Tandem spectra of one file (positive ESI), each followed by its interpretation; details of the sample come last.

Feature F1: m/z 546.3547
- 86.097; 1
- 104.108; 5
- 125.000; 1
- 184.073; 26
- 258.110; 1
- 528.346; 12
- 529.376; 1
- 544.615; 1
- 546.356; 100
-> [M+H]+ of LPC 20:3, C28H52NO7P (rule-based lipid annotation). The chain is known only by its carbons and double bonds. tR 88 s.
Peak assignments: 104.108 = C5H14NO+ | 125.000 = C2H6O4P+ | 184.073 = C5H15NO4P+ | 528.346 = C28H51NO6P+ (H2O lost) | 546.356 = C28H53NO7P+ precursor

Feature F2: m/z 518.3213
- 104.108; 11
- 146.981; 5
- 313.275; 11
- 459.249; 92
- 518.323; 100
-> Lipid LPC 16:0 (C24H50NO7P, [M+Na]+), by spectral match. Compound class: lysophosphatidylcholine. tR 91 s.
Peak assignments: 104.108 = C5H14NO+ | 146.981 = C2H5NaO4P+ | 313.275 = C19H37O3+ | 459.249 = C21H41NaO7P+ (C3H9N lost) | 518.323 = C24H50NNaO7P+ precursor

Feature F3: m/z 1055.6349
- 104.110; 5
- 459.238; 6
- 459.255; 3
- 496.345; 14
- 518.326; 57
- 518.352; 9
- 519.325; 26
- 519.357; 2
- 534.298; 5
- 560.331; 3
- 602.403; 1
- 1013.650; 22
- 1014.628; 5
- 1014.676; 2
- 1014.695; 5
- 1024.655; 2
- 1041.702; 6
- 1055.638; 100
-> Unknown. tR 93 s.

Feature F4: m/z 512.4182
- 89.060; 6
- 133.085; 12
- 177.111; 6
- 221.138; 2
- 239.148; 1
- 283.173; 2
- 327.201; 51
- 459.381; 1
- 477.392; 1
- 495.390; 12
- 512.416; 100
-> C26H58NO8+; most likely C26H54O8 as [M+NH4]+. No structure assigned. Class: Organooxygen compounds. (p = 0.97). tR 93 s.
Ranked candidates for C26H54O8 [M+NH4]+: Dodecylheptaglycol, CCCCCCCCCCCCOCCOCCOCCOCCOCCOCCOCCO 18% | CCCCCCCCCCC(C)OCCOCCOCCOCCOCCOCCOCCO (in silico) 7% | CCCCCCCC(CCCC)OCCOCCOCCOCCOCCOCCOCCO 6% | other 69%
Peak assignments: 89.060 = C4H9O2+ | 133.085 = C6H13O3+ | 177.111 = C8H17O4+ | 327.201 = C14H31O8+ | 495.390 = C26H55O8+ (NH3 lost) | 512.416 = C26H58NO8+ precursor

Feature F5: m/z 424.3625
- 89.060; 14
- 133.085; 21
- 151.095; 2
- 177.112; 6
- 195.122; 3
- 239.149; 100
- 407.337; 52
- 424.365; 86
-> [M+NH4]+ of C22H46O6: Laureth-5, CCCCCCCCCCCCOCCOCCOCCOCCOCCO, or an isomer much like it. Class: Organooxygen compounds. (p = 0.95). tR 101 s.
Ranked candidates for C22H46O6 [M+NH4]+: Laureth-5, CCCCCCCCCCCCOCCOCCOCCOCCOCCO 46% | CCCCCCCCCCC(C)OCCOCCOCCOCCOCCO 4% | other 50%
Peak assignments: 239.149 = C10H23O6+ | 407.337 = C22H47O6+ (NH3 lost) | 424.365 = C22H50NO6+ precursor

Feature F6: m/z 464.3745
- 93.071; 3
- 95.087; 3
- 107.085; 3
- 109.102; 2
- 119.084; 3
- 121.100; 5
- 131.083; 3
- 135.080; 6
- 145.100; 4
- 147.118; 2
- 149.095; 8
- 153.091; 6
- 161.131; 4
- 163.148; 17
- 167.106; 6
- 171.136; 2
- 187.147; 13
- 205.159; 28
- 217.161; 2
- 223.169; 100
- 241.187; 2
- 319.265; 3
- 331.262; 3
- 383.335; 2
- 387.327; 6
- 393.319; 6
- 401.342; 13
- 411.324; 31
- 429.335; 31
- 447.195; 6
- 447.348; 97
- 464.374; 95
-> Best ion formula, uncertain: C28H50NO4+. (p = 0.81). tR 101 s.
Peak assignments: 121.100 = C9H13+ | 135.080 = C9H11O+ | 149.095 = C10H13O+ | 153.091 = C9H13O2+ | 163.148 = C12H19+ | 167.106 = C10H15O2+ | 187.147 = C14H19+ | 205.159 = C14H21O+ | 223.169 = C14H23O2+ | 387.327 = C26H43O2+ (C2H7NO2 lost) | 401.342 = C27H45O2+ (CH5NO2 lost) | 411.324 = C28H43O2+ (2 H2O + NH3 lost) | 429.335 = C28H45O3+ (H2O + NH3 lost) | 447.348 = C28H47O4+ (NH3 lost) | 464.374 = C28H50NO4+ precursor

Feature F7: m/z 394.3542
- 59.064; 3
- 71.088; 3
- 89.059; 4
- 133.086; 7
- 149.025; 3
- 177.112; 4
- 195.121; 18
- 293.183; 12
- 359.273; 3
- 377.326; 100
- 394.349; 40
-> C21H48NO5+; most likely C21H44O5 as [M+NH4]+. No structure assigned. Class: Organooxygen compounds. (p = 0.90). tR 105 s.
Ranked candidates for C21H44O5 [M+NH4]+: 2-[2-[2-(2-tridecoxyethoxy)ethoxy]ethoxy]ethanol, CCCCCCCCCCCCCOCCOCCOCCOCCO 25% | 2-[2-[2-[2-(11-methyldodecoxy)ethoxy]ethoxy]ethoxy]ethanol, CC(C)CCCCCCCCCCOCCOCCOCCOCCO 3% | other 72%
Peak assignments: 377.326 = C21H45O5+ (NH3 lost) | 394.349 = C21H48NO5+ precursor

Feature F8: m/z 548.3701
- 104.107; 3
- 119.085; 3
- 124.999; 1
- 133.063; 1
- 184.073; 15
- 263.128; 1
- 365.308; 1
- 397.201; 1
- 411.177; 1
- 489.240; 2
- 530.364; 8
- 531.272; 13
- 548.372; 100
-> [M+H]+ of LPC 20:2, C28H54NO7P (rule-based lipid annotation). tR 112 s.
Peak assignments: 104.107 = C5H14NO+ | 119.085 = C9H11+ | 124.999 = C2H6O4P+ | 184.073 = C5H15NO4P+ | 263.128 = C15H19O4+ | 548.372 = C28H55NO7P+ precursor

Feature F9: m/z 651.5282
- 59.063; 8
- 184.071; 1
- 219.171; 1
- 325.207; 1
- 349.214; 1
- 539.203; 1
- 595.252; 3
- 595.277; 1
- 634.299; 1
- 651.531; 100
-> Unassigned. tR 113 s.

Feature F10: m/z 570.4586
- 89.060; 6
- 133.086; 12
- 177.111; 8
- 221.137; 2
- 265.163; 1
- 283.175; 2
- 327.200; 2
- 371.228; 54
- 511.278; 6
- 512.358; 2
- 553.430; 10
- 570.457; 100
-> C29H64NO9+; most likely C29H60O9 as [M+NH4]+. No structure assigned. Class: Organooxygen compounds. (p = 0.96). tR 115 s.
Ranked candidates for C29H60O9 [M+NH4]+: CCCCCCCCCCCC(C)OCCOCCOCCOCCOCCOCCOCCOCCO 23% | CCCCCCCCCCCCCOCCOCCOCCOCCOCCOCCOCCOCCO 6% | CCCCCCC(CCCCCC)OCCOCCOCCOCCOCCOCCOCCOCCO (in silico) 3% | other 68%
Peak assignments: 89.060 = C4H9O2+ | 133.086 = C6H13O3+ | 177.111 = C8H17O4+ | 221.137 = C10H21O5+ | 327.200 = C14H31O8+ | 371.228 = C16H35O9+ | 553.430 = C29H61O9+ (NH3 lost) | 570.457 = C29H64NO9+ precursor

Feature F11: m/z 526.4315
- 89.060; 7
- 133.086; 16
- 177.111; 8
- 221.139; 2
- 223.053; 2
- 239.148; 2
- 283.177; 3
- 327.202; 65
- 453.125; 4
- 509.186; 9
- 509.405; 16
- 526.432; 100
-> C27H60NO8+; most likely C27H56O8 as [M+NH4]+. No structure assigned. (p = 0.92). tR 117 s.
Peak assignments: 283.177 = C12H27O7+ | 327.202 = C14H31O8+ | 509.405 = C27H57O8+ (NH3 lost) | 526.432 = C27H60NO8+ precursor

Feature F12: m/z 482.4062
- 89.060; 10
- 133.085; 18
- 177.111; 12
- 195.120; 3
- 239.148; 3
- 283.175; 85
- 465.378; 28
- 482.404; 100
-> C25H56NO7+; most likely C25H52O7 as [M+NH4]+. No structure assigned. Class: Organooxygen compounds. (p = 0.94). tR 119 s.
Ranked candidates for C25H52O7 [M+NH4]+: CCCCCCCCCCCCCOCCOCCOCCOCCOCCOCCO 22% | CCCCCCCCCCCC(C)OCCOCCOCCOCCOCCOCCO (in silico) 10% | other 68%
Peak assignments: 283.175 = C12H27O7+ | 465.378 = C25H53O7+ (NH3 lost) | 482.404 = C25H56NO7+ precursor

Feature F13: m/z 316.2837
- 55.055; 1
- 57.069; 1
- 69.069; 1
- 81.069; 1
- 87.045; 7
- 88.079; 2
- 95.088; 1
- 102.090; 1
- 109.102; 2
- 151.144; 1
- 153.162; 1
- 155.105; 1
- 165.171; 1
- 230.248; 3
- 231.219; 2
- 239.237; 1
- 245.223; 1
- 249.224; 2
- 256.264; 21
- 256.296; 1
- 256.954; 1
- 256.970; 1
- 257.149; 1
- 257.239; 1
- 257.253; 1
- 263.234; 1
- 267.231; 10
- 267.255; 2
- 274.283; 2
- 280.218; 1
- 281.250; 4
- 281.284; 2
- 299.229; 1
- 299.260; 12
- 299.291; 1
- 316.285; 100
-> Ion formula C18H38NO3+; adduct and structure open. (p = 1.00). tR 121 s.
Ranked candidates for C18H37NO3 [M+H]+: 2-[dodecyl(2-hydroxyethyl)amino]ethyl acetate, CCCCCCCCCCCCN(CCO)CCOC(C)=O 26% | other 74%
Peak assignments: 55.055 = C4H7+ | 57.069 = C4H9+ | 69.069 = C5H9+ | 81.069 = C6H9+ | 87.045 = C4H7O2+ | 109.102 = C8H13+ | 230.248 = C14H32NO+ (C4H6O2 lost) | 239.237 = C16H31O+ (C2H7NO2 lost) | 256.264 = C16H34NO+ (C2H4O2 lost) | 267.231 = C17H31O2+ (CH7NO lost) | 316.285 = C18H38NO3+ precursor

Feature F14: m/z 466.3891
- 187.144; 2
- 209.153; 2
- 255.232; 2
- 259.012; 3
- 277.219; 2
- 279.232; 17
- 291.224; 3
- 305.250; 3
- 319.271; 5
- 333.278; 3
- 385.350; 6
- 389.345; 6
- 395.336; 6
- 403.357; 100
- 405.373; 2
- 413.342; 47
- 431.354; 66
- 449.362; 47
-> Ion formula C28H52NO4+; adduct and structure open. (p = 1.00). tR 122 s.
Peak assignments: 279.232 = C18H31O2+ | 403.357 = C27H47O2+ (CH5NO2 lost) | 413.342 = C28H45O2+ (2 H2O + NH3 lost) | 431.354 = C28H47O3+ (H2O + NH3 lost) | 449.362 = C28H49O4+ (NH3 lost)

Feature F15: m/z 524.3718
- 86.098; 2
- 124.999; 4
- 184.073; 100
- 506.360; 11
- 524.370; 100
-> Ion formula C26H55NO7P+; adduct and structure open. Class: Glycerophospholipids. (p = 1.00). tR 124 s.
Peak assignments: 124.999 = C2H6O4P+ | 184.073 = C5H15NO4P+ | 506.360 = C26H53NO6P+ (H2O lost) | 524.370 = C26H55NO7P+ precursor

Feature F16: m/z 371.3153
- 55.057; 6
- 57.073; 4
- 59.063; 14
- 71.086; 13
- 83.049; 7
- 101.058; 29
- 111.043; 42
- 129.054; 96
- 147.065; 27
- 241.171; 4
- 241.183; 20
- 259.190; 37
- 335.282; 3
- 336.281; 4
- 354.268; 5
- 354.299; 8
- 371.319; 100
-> Di(2-ethylhexyl) adipate, C22H42O4, [M+H]+, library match (level 2). SMILES CCCCC(CC)COC(=O)CCCCC(=O)OCC(CC)CCCC. (Lipids and lipid-like molecules / Fatty Acyls). tR 138 s.
Peak assignments: 71.086 = C5H11+ | 83.049 = C5H7O+ | 111.043 = C6H7O2+ | 129.054 = C6H9O3+ | 147.065 = C6H11O4+ | 259.190 = C14H27O4+ | 371.319 = C22H43O4+ precursor

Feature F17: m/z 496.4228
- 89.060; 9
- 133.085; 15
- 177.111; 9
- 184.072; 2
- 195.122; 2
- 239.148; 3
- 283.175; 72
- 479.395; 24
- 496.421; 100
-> C26H58NO7+; most likely C26H54O7 as [M+NH4]+. No structure assigned. Class: Organooxygen compounds. (p = 0.99). tR 145 s.
Ranked candidates for C26H54O7 [M+NH4]+: 3,6,9,12,15,18-Hexaoxadotriacontan-1-ol, CCCCCCCCCCCCCCOCCOCCOCCOCCOCCOCCO 30% | CCCCCCCCCCCCC(C)OCCOCCOCCOCCOCCOCCO (in silico) 7% | other 63%
Peak assignments: 283.175 = C12H27O7+ | 479.395 = C26H55O7+ (NH3 lost) | 496.421 = C26H58NO7+ precursor

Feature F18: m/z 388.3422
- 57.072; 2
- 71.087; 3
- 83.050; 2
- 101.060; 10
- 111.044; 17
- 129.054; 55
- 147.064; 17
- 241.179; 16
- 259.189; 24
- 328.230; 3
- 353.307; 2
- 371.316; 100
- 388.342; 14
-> Ion formula C22H46NO4+; adduct and structure open. Class: Fatty Acyls. (p = 1.00). tR 147 s.
Peak assignments: 101.060 = C5H9O2+ | 111.044 = C6H7O2+ | 129.054 = C6H9O3+ | 147.064 = C6H11O4+ | 259.189 = C14H27O4+ | 371.316 = C22H43O4+ (NH3 lost) | 388.342 = C22H46NO4+ precursor

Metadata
Run type: pooled QC
Method: QTOF positive mode
Study: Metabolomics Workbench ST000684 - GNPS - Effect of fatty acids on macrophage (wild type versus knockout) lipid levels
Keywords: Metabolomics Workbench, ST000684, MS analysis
